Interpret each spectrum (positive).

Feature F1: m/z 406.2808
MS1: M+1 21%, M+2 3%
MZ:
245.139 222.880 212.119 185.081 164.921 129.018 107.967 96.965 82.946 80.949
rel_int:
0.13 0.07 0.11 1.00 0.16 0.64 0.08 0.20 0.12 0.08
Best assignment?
C20H40NO7+; most likely C20H36O7 as [M+NH4]+. No structure assigned. Class: Carboxylic acids and derivatives. tR 400 s. Collision energy 27.5.
Peak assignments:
- 245.139: C12H21O5+
- 185.081: C9H13O4+
- 129.018: C5H5O4+
Possible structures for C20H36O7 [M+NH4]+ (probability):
- 0.20 CCCCCCOC(=O)C(O)(CC(=O)OCCCC)CC(=O)OCCCC
- 0.12 CCCCCCOC(=O)CC(O)(CC(=O)OCCCC)C(=O)OCCCC (in silico)
- 0.68 not listed

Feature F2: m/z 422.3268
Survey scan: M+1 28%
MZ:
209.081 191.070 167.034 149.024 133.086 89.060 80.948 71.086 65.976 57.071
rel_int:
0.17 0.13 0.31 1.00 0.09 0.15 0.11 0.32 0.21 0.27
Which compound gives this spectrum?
C25H44NO4+; most likely C25H40O4 as [M+NH4]+. No structure assigned. Class: Benzene and substituted derivatives. tR 289 s. Collision energy 27.5.
Peak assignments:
- 209.081: C11H13O4+
- 191.070: C11H11O3+
- 167.034: C8H7O4+
- 149.024: C8H5O3+
- 71.086: C5H11+
- 57.071: C4H9+
Possible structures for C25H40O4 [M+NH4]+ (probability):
- 0.19 1-O-propyl 4-O-tetradecyl benzene-1,4-dicarboxylate, CCCCCCCCCCCCCCOC(=O)c1ccc(C(=O)OCCC)cc1
- 0.81 not listed

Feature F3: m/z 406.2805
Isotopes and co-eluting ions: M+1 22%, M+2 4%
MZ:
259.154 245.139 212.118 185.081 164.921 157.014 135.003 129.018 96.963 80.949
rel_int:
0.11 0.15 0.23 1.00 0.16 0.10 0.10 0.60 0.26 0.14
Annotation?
C20H40NO7+; most likely C20H36O7 as [M+NH4]+. No structure assigned. Class: Carboxylic acids and derivatives. tR 464 s. Collision energy 27.5.
Peak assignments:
- 259.154: C13H23O5+
- 245.139: C12H21O5+
- 185.081: C9H13O4+
- 157.014: C6H5O5+
- 129.018: C5H5O4+
Possible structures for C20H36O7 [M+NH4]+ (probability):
- 0.20 CCCCCCOC(=O)C(O)(CC(=O)OCCCC)CC(=O)OCCCC
- 0.12 CCCCCCOC(=O)CC(O)(CC(=O)OCCCC)C(=O)OCCCC (in silico)
- 0.68 not listed

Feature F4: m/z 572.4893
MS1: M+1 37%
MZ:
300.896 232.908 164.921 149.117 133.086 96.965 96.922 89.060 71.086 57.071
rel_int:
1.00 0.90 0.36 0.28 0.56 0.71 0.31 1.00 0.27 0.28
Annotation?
Level 3: TG 30:0 | C33H62O6 | [M+NH4]+. tR 563 s. Collision energy 27.5.
Peak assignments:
- 71.086: C5H11+
- 57.071: C4H9+

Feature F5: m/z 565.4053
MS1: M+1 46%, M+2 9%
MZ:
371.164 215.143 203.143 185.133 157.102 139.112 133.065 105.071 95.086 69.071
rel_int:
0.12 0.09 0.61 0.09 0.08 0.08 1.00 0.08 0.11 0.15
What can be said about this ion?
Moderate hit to Canthaxanthin (Euglenanone), CC(C=CC=C(C)C=CC1=C(C)C(=O)CCC1(C)C)=CC=CC=C(C)C=CC=C(C)C=CC1=C(C)C(=O)CCC1(C)C; C40H52O2 as [M+H]+. The formula is firmer than the structure. Compound class: Lipids and lipid-like molecules / Prenol lipids. tR 383 s. Collision energy 27.5.
Peak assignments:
- 215.143: C15H19O+
- 203.143: C14H19O+
- 185.133: C14H17+
- 157.102: C12H13+
- 139.112: C9H15O+
- 133.065: C9H9O+
- 105.071: C8H9+
- 95.086: C7H11+
- 69.071: C5H9+

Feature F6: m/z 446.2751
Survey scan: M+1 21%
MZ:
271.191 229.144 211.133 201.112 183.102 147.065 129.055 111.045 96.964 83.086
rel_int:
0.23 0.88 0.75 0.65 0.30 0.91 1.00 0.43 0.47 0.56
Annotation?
C22H40NO8+; most likely C22H36O8 as [M+NH4]+. No structure assigned. tR 299 s. Collision energy 27.5.
Peak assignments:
- 271.191: C15H27O4+
- 229.144: C12H21O4+
- 211.133: C12H19O3+
- 201.112: C10H17O4+
- 183.102: C10H15O3+
- 147.065: C6H11O4+
- 129.055: C6H9O3+
- 111.045: C6H7O2+
- 83.086: C6H11+
Possible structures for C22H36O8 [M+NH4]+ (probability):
- 0.09 O=C1CCCCC(=O)OCCCCOC(=O)CCCCC(=O)OCCCCCCO1 (in silico)
- 0.04 CC1(C)COC(=O)CCCCC(=O)OCC(C)(C)COC(=O)CCCCC(=O)OC1
- 0.03 O=C1CCCCCCC(=O)OCCCCOC(=O)CCCCC(=O)OCCCCO1 (in silico)
- 0.84 not listed

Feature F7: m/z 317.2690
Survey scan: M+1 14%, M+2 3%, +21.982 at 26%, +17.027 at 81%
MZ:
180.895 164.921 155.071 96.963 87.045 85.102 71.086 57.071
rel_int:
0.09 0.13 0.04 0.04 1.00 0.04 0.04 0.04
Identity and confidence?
C18H37O4+; most likely C18H36O4 as [M+H]+. No structure assigned. tR 246 s. Collision energy 27.5.
Peak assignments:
- 87.045: C4H7O2+
- 85.102: C6H13+
- 71.086: C5H11+
- 57.071: C4H9+

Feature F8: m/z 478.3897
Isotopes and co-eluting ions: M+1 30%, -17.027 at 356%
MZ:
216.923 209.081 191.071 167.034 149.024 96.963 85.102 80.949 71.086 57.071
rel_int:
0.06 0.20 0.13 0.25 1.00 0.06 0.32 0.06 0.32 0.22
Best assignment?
C29H52NO4+; most likely C29H48O4 as [M+NH4]+. No structure assigned. Class: Benzene and substituted derivatives. tR 457 s. Collision energy 27.5.
Peak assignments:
- 209.081: C11H13O4+
- 191.071: C11H11O3+
- 167.034: C8H7O4+
- 149.024: C8H5O3+
- 85.102: C6H13+
- 71.086: C5H11+
- 57.071: C4H9+
Possible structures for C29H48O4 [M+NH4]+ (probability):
- 0.10 1-O-decyl 2-O-undecyl benzene-1,2-dicarboxylate, CCCCCCCCCCCOC(=O)c1ccccc1C(=O)OCCCCCCCCCC
- 0.05 2-O-octadecyl 1-O-propyl benzene-1,2-dicarboxylate, CCCCCCCCCCCCCCCCCCOC(=O)c1ccccc1C(=O)OCCC
- 0.85 not listed

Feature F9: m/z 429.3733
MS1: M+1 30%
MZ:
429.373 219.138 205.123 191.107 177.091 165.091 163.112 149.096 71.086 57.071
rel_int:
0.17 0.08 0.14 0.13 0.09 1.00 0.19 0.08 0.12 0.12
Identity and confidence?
Composition C29H49O2+; not identified further. Class: Prenol lipids. tR 485 s. Collision energy 27.5.
Peak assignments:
- 429.373: precursor
- 219.138: C14H19O2+
- 205.123: C13H17O2+
- 191.107: C12H15O2+
- 177.091: C11H13O2+
- 165.091: C10H13O2+
- 163.112: C11H15O+
- 149.096: C10H13O+
- 71.086: C5H11+
- 57.071: C4H9+

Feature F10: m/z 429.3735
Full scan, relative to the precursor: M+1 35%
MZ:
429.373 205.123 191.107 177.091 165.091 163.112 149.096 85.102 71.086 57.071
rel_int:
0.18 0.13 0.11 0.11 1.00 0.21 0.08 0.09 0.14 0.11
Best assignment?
Composition C29H49O2+; not identified further. Class: Prenol lipids. tR 449 s. Collision energy 27.5.
Peak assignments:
- 429.373: precursor
- 205.123: C13H17O2+
- 191.107: C12H15O2+
- 177.091: C11H13O2+
- 165.091: C10H13O2+
- 163.112: C11H15O+
- 149.096: C10H13O+
- 85.102: C6H13+
- 71.086: C5H11+
- 57.071: C4H9+

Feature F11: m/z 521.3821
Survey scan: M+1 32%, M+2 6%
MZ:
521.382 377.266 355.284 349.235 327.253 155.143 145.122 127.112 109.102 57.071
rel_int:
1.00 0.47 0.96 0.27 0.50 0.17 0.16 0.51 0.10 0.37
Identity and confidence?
C29H54NaO6+; most likely C29H54O6 as [M+Na]+. No structure assigned. Class: Glycerolipids. tR 480 s. Collision energy 27.5.
Peak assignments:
- 521.382: precursor
- 377.266: C21H38NaO4+
- 349.235: C19H34NaO4+
- 155.143: C10H19O+
- 145.122: C8H17O2+
- 127.112: C8H15O+
- 109.102: C8H13+
- 57.071: C4H9+

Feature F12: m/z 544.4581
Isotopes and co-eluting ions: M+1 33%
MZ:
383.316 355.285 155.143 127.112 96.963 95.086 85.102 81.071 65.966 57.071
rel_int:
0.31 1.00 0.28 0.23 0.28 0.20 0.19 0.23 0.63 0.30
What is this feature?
C31H62NO6+; most likely C31H58O6 as [M+NH4]+. No structure assigned. Class: Glycerolipids. tR 480 s. Collision energy 27.5.
Peak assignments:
- 383.316: C23H43O4+
- 355.285: C21H39O4+
- 155.143: C10H19O+
- 127.112: C8H15O+
- 95.086: C7H11+
- 85.102: C6H13+
- 81.071: C6H9+
- 57.071: C4H9+

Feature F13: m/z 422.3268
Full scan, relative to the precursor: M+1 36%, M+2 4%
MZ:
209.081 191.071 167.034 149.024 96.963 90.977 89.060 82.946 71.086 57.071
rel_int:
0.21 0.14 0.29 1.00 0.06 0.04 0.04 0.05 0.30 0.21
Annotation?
C25H44NO4+; most likely C25H40O4 as [M+NH4]+. No structure assigned. Class: Benzene and substituted derivatives. tR 331 s. Collision energy 27.5.
Peak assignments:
- 209.081: C11H13O4+
- 191.071: C11H11O3+
- 167.034: C8H7O4+
- 149.024: C8H5O3+
- 71.086: C5H11+
- 57.071: C4H9+
Possible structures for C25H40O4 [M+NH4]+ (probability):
- 0.19 1-O-propyl 4-O-tetradecyl benzene-1,4-dicarboxylate, CCCCCCCCCCCCCCOC(=O)c1ccc(C(=O)OCCC)cc1
- 0.81 not listed

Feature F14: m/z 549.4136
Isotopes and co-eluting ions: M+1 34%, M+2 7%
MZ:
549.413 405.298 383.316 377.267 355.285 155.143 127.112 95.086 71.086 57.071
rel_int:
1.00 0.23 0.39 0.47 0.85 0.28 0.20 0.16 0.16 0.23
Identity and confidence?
C31H58NaO6+; most likely C31H58O6 as [M+Na]+. No structure assigned. Class: Glycerolipids. tR 560 s. Collision energy 27.5.
Peak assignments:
- 549.413: precursor
- 405.298: C23H42NaO4+
- 377.267: C21H38NaO4+
- 155.143: C10H19O+
- 127.112: C8H15O+
- 95.086: C7H11+
- 71.086: C5H11+
- 57.071: C4H9+

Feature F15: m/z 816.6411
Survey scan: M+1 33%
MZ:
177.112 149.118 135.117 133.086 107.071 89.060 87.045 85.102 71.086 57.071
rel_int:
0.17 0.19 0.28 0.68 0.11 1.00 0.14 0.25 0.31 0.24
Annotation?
C42H90NO13+; most likely C42H86O13 as [M+NH4]+. No structure assigned. Class: Organooxygen compounds. tR 347 s. Collision energy 27.5.
Peak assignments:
- 177.112: C8H17O4+
- 133.086: C6H13O3+
- 107.071: C4H11O3+
- 89.060: C4H9O2+
- 87.045: C4H7O2+
- 85.102: C6H13+
- 71.086: C5H11+
- 57.071: C4H9+
Possible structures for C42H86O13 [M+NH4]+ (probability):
- 0.49 CCCCCCCCCCCCCCCCCCOCCOCCOCCOCCOCCOCCOCCOCCOCCOCCOCCOCCO
- 0.51 not listed

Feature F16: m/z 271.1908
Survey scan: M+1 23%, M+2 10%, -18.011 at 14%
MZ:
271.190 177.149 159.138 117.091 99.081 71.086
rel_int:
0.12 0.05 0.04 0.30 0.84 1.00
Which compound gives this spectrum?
Composition C15H27O4+; not identified further. tR 230 s. Collision energy 27.5.
Peak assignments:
- 271.190: precursor
- 177.149: C9H21O3+ (C6H6O lost)
- 117.091: C6H13O2+
- 99.081: C6H11O+
- 71.086: C5H11+

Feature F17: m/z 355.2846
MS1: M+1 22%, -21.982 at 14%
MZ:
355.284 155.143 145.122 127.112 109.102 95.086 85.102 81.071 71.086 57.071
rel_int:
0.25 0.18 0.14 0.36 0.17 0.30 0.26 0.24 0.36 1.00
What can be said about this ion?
Composition C21H39O4+; not identified further. May be an in-source fragment. tR 556 s. Collision energy 27.5.
Peak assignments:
- 355.284: precursor
- 155.143: C10H19O+
- 145.122: C8H17O2+
- 127.112: C8H15O+
- 109.102: C8H13+
- 95.086: C7H11+
- 85.102: C6H13+
- 81.071: C6H9+
- 71.086: C5H11+
- 57.071: C4H9+

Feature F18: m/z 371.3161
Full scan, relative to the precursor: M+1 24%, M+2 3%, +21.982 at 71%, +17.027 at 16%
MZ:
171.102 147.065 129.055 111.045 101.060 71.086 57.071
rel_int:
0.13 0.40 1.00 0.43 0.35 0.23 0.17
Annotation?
C22H42O4, seen as [M+H]+. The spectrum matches Di(2-ethylhexyl) adipate, CCCCC(CC)COC(=O)CCCCC(=O)OCC(CC)CCCC (MSI level 2). Compound class: Fatty Acyls. tR 341 s. Collision energy 27.5.
Peak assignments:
- 147.065: C6H11O4+
- 129.055: C6H9O3+
- 111.045: C6H7O2+
- 101.060: C5H9O2+
- 71.086: C5H11+
- 57.071: C4H9+ from *CCCC

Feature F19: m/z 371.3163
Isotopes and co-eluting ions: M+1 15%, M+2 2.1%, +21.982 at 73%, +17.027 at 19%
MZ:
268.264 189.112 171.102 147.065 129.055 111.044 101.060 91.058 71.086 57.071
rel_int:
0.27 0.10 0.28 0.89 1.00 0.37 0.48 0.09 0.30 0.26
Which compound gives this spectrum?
[M+H]+ of C22H42O4. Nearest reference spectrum Di(2-ethylhexyl) adipate, CCCCC(CC)COC(=O)CCCCC(=O)OCC(CC)CCCC; the fit is partial, so an isomer is as likely. Class: Fatty Acyls. tR 374 s. Collision energy 27.5.
Peak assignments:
- 147.065: C6H11O4+
- 129.055: C6H9O3+
- 111.044: C6H7O2+
- 101.060: C5H9O2+
- 71.086: C5H11+
- 57.071: C4H9+

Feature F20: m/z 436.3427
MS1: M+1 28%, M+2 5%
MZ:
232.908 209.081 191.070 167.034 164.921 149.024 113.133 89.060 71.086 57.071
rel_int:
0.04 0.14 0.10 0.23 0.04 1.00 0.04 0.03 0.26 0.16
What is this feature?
C26H46NO4+; most likely C26H42O4 as [M+NH4]+. No structure assigned. Class: Benzene and substituted derivatives. tR 317 s. Collision energy 27.5.
Peak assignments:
- 209.081: C11H13O4+
- 191.070: C11H11O3+
- 167.034: C8H7O4+
- 149.024: C8H5O3+
- 71.086: C5H11+
- 57.071: C4H9+
Possible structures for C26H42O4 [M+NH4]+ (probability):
- 0.11 Dinonyl phthalate, CCCCCCCCCOC(=O)c1ccccc1C(=O)OCCCCCCCCC
- 0.05 Octyl decyl phthalate, CCCCCCCCCCOC(=O)c1ccccc1C(=O)OCCCCCCCC
- 0.04 1-O-heptyl 2-O-undecyl benzene-1,2-dicarboxylate, CCCCCCCCCCCOC(=O)c1ccccc1C(=O)OCCCCCCC
- 0.03 bis(2-ethylheptyl) benzene-1,2-dicarboxylate, CCCCCC(CC)COC(=O)c1ccccc1C(=O)OCC(CC)CCCCC
- 0.77 not listed

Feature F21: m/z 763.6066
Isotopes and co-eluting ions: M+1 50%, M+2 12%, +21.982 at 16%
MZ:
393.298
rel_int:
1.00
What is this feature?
Composition C44H84NaO8+; not identified further. Class: Fatty Acyls. tR 342 s. Collision energy 27.5.
Peak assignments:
- 393.298: C22H42NaO4+

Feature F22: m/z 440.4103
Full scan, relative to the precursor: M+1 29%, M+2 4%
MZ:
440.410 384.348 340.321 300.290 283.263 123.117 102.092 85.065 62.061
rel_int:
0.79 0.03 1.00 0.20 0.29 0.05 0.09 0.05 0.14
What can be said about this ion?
C27H54NO3+; most likely C27H53NO3 as [M+H]+. No structure assigned. Class: Fatty Acyls. tR 223 s. Collision energy 27.5.
Peak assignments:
- 440.410: precursor
- 340.321: C21H42NO2+
- 300.290: C18H38NO2+
- 283.263: C18H35O2+
- 102.092: C5H12NO+
- 85.065: C5H9O+
- 62.061: C2H8NO+
Possible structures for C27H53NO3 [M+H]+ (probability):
- 0.20 CCCCCCCCCCCCCCCC(=O)OCCN1C(C)(C)CC(O)CC1(C)C (in silico)
- 0.80 not listed

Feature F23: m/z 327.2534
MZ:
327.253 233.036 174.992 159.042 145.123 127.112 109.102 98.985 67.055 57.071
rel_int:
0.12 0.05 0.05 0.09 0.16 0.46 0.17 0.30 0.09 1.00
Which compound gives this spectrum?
Composition C19H35O4+; not identified further. May be an in-source fragment. tR 404 s. Collision energy 27.5.
Peak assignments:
- 327.253: precursor
- 145.123: C8H17O2+
- 127.112: C8H15O+
- 109.102: C8H13+
- 67.055: C5H7+
- 57.071: C4H9+

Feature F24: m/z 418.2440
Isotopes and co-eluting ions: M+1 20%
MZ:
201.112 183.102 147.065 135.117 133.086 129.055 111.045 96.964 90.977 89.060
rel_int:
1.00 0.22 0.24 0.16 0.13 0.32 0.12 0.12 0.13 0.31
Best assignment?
Composition C20H36NO8+; not identified further. tR 193 s. Collision energy 27.5.
Peak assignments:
- 201.112: C10H17O4+
- 183.102: C10H15O3+
- 147.065: C6H11O4+
- 133.086: C6H13O3+
- 129.055: C6H9O3+
- 111.045: C6H7O2+
- 89.060: C4H9O2+

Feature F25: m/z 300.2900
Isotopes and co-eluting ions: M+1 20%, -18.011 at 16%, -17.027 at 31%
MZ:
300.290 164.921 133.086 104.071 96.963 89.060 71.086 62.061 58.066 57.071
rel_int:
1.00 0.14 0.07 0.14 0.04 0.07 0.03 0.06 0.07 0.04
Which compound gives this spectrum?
N-acylethanolamine; NAE 16:0; C18H37NO2; [M+H]+. tR 237 s. Collision energy 27.5.
Peak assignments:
- 300.290: precursor
- 104.071: C4H10NO2+
- 71.086: C5H11+
- 62.061: C2H8NO+
- 58.066: C3H8N+
- 57.071: C4H9+

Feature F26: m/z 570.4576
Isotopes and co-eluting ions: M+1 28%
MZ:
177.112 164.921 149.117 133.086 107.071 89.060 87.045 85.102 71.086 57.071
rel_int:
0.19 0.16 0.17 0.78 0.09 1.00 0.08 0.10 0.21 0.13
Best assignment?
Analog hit: Polidocanol | CCCCCCCCCCCCOCCOCCOCCOCCOCCOCCOCCOCCOCCO | [M+NH4]+ | delta -30.0106 | -CH2O. Formula C29H60O9, [M+NH4]+. Treat the relationship as a lead only. tR 200 s. Collision energy 27.5.
Peak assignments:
- 177.112: C8H17O4+
- 133.086: C6H13O3+
- 107.071: C4H11O3+
- 89.060: C4H9O2+
- 87.045: C4H7O2+
- 85.102: C6H13+
- 71.086: C5H11+
- 57.071: C4H9+

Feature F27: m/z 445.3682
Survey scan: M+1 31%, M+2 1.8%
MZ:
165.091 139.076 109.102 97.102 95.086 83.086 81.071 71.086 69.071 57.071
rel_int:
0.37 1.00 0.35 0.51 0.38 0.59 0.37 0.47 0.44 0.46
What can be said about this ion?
Composition C29H49O3+; not identified further. tR 571 s. Collision energy 27.5.
Peak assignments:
- 165.091: C10H13O2+
- 139.076: C8H11O2+
- 109.102: C8H13+
- 97.102: C7H13+
- 95.086: C7H11+
- 83.086: C6H11+
- 81.071: C6H9+
- 71.086: C5H11+
- 69.071: C5H9+
- 57.071: C4H9+

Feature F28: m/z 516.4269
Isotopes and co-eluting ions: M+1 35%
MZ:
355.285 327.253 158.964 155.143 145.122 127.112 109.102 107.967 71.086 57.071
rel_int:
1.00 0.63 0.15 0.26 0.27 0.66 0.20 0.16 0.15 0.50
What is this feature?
Composition C29H58NO6+; not identified further. Class: Glycerolipids. tR 371 s. Collision energy 27.5.
Peak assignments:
- 355.285: C21H39O4+
- 327.253: C19H35O4+
- 155.143: C10H19O+
- 145.122: C8H17O2+
- 127.112: C8H15O+
- 109.102: C8H13+
- 71.086: C5H11+
- 57.071: C4H9+

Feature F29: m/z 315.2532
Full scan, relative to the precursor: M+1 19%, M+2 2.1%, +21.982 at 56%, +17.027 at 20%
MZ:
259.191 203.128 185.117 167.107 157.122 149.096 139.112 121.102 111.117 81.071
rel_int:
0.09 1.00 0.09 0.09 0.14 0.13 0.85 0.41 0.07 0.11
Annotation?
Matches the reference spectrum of Dibutyl sebacate. Formula C18H34O4, ion [M+H]+, structure C(=O)(CCCCCCCCC(=O)OCCCC)OCCCC. (Lipids and lipid-like molecules > Fatty Acyls). tR 210 s. Collision energy 27.5.
Peak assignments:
- 259.191: C14H27O4+ from *OC(=O)CCCCCCCCC(=O)OCCCC
- 203.128: C10H19O4+
- 185.117: C10H17O3+
- 167.107: C10H15O2+
- 157.122: C9H17O2+ from *CCCCC(=O)OCCCC
- 149.096: C10H13O+
- 139.112: C9H15O+
- 111.117: C8H15+
- 81.071: C6H9+

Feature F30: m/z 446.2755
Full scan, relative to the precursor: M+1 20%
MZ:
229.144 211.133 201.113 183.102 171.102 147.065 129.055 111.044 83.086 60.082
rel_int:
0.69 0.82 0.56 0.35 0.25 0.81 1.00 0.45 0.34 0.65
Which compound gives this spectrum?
Composition C22H40NO8+; not identified further. tR 230 s. Collision energy 27.5.
Peak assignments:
- 229.144: C12H21O4+
- 211.133: C12H19O3+
- 201.113: C10H17O4+
- 183.102: C10H15O3+
- 171.102: C9H15O3+
- 147.065: C6H11O4+
- 129.055: C6H9O3+
- 111.044: C6H7O2+
- 83.086: C6H11+

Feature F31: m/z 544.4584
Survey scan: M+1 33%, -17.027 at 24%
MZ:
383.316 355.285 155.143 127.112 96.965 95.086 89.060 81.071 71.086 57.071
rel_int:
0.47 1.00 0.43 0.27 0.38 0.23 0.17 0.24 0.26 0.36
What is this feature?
C31H62NO6+; most likely C31H58O6 as [M+NH4]+. No structure assigned. Class: Glycerolipids. tR 514 s. Collision energy 27.5.
Peak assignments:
- 383.316: C23H43O4+
- 355.285: C21H39O4+
- 155.143: C10H19O+
- 127.112: C8H15O+
- 95.086: C7H11+
- 81.071: C6H9+
- 71.086: C5H11+
- 57.071: C4H9+

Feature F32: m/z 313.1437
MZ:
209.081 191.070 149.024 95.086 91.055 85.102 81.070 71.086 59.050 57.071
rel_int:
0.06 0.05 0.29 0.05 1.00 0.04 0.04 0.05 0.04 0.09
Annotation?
Benzyl butyl phthalate, CCCCOC(=O)c1ccccc1C(=O)OCc1ccccc1 or a close isomer (C19H20O4, [M+H]+). Class: Benzene and substituted derivatives. tR 452 s. Collision energy 27.5.
Peak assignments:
- 209.081: C11H13O4+
- 191.070: C11H11O3+
- 149.024: C8H5O3+
- 95.086: C7H11+
- 91.055: C7H7+
- 85.102: C6H13+
- 81.070: C6H9+
- 71.086: C5H11+
- 57.071: C4H9+
Possible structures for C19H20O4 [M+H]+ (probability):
- 0.90 Benzyl butyl phthalate, CCCCOC(=O)c1ccccc1C(=O)OCc1ccccc1
- 0.10 not listed

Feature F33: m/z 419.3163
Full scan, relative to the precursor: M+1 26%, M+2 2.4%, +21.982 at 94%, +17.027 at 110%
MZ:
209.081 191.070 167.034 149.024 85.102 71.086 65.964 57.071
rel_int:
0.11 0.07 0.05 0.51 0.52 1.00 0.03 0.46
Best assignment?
Best formula C26H42O4 as [M+H]+; not identified further. tR 374 s. Collision energy 27.5.
Peak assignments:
- 209.081: C11H13O4+
- 191.070: C11H11O3+
- 167.034: C8H7O4+
- 149.024: C8H5O3+
- 85.102: C6H13+
- 71.086: C5H11+
- 57.071: C4H9+

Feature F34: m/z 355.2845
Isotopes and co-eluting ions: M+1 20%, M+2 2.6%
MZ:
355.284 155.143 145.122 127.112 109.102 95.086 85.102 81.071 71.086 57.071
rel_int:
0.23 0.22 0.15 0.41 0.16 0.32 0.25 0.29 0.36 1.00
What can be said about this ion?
Composition C21H39O4+; not identified further. May be an in-source fragment. tR 483 s. Collision energy 27.5.
Peak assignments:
- 355.284: precursor
- 155.143: C10H19O+
- 145.122: C8H17O2+
- 127.112: C8H15O+
- 109.102: C8H13+
- 95.086: C7H11+
- 85.102: C6H13+
- 81.071: C6H9+
- 71.086: C5H11+
- 57.071: C4H9+

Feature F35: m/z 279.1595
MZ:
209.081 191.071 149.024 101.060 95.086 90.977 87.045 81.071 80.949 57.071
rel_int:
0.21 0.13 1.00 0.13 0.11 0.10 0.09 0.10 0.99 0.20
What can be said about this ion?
C16H23O4+; most likely C16H22O4 as [M+H]+. No structure assigned. Class: Benzene and substituted derivatives. tR 244 s. Collision energy 27.5.
Peak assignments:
- 209.081: C11H13O4+ (C5H10 lost)
- 191.071: C11H11O3+ (C5H12O lost)
- 149.024: C8H5O3+
- 101.060: C5H9O2+
- 95.086: C7H11+
- 87.045: C4H7O2+
- 81.071: C6H9+
- 57.071: C4H9+
Possible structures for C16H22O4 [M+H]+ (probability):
- 0.05 2-O-pentan-2-yl 1-O-propyl benzene-1,2-dicarboxylate, CCCOC(=O)c1ccccc1C(=O)OC(C)CCC
- 0.04 Dibutyl phthalate, CCCCOC(=O)c1ccccc1C(=O)OCCCC
- 0.03 Diisobutyl phthalate, CC(C)COC(=O)c1ccccc1C(=O)OCC(C)C
- 0.88 not listed

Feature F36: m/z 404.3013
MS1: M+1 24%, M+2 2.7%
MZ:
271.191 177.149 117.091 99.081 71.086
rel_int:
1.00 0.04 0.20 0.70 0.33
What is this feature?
Composition C21H42NO6+; not identified further. tR 229 s. Collision energy 27.5.
Peak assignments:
- 271.191: C15H27O4+
- 117.091: C6H13O2+
- 99.081: C6H11O+
- 71.086: C5H11+

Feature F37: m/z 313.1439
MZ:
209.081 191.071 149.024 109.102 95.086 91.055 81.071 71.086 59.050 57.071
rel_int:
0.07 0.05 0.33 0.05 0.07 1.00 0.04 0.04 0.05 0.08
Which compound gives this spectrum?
Benzyl butyl phthalate, CCCCOC(=O)c1ccccc1C(=O)OCc1ccccc1 or a close isomer (C19H20O4, [M+H]+). Class: Benzene and substituted derivatives. tR 418 s. Collision energy 27.5.
Peak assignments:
- 209.081: C11H13O4+
- 191.071: C11H11O3+
- 149.024: C8H5O3+
- 109.102: C8H13+
- 95.086: C7H11+
- 91.055: C7H7+
- 71.086: C5H11+
- 59.050: C3H7O+
- 57.071: C4H9+
Possible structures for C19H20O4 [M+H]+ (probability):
- 0.90 Benzyl butyl phthalate, CCCCOC(=O)c1ccccc1C(=O)OCc1ccccc1
- 0.10 not listed

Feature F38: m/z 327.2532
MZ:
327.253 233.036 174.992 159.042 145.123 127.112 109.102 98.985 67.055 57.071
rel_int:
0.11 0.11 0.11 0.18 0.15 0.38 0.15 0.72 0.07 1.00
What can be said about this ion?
Composition C19H35O4+; not identified further. May be an in-source fragment. tR 487 s. Collision energy 27.5.
Peak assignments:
- 327.253: precursor
- 145.123: C8H17O2+
- 127.112: C8H15O+
- 109.102: C8H13+
- 67.055: C5H7+
- 57.071: C4H9+

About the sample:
Species: Homo sapiens
Mass spectrometer: Thermo Q Exactive Orbitrap
Run details: clinical group: healthy; extract: hexane phase (neutral lipids); material: adipose tissue; chromatography: Reversed phase; Thermo Accucore C18 (150 x 2.1mm,2.6um); sample source: Gluteal WAT; extraction phase: HEX
Project: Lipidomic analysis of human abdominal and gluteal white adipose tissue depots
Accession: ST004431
